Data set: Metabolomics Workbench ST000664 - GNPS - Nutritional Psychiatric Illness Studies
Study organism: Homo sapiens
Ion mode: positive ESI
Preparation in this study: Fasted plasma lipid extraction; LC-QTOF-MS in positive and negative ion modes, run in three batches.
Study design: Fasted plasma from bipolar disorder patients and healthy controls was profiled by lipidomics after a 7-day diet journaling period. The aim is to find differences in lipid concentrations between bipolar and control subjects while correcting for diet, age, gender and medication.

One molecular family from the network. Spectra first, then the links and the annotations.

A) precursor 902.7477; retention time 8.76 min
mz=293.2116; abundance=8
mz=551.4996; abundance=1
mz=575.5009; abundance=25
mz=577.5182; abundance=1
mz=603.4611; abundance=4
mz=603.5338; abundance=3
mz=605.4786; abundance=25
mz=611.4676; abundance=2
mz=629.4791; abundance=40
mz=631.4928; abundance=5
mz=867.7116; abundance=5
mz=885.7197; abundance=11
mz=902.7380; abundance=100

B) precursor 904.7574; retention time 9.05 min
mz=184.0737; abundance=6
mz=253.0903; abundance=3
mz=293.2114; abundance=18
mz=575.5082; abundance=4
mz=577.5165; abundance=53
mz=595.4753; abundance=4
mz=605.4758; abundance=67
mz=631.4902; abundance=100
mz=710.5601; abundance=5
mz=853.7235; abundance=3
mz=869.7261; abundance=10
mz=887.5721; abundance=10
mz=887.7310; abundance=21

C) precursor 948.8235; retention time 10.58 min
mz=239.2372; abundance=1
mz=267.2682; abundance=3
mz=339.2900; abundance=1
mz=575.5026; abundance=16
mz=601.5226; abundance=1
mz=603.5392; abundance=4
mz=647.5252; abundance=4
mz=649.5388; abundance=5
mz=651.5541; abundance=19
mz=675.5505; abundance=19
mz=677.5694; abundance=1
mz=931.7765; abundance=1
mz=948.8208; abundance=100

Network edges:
B = A +H2 (2.0097)
C = A +C3H10 (46.0758)

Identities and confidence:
B: Assigned ions: 887.7310 C55H99O8+, 605.4758 C37H65O6+, 577.5165 C37H69O4+, 293.2114 C18H29O3+. C55H98O8, [M+NH4]+: TG 52:4;O2 or an isomer (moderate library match). Class: triacylglycerol.
A: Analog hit: TG 52:5 | [M+NH4]+ | delta +31.9898 | +O2. So [M+NH4]+ of C55H96O8. Probably two more oxygens; the site is not known. The scaffold is a hypothesis.
C: Precursor ion composition C58H110NO8+; no structure assigned.
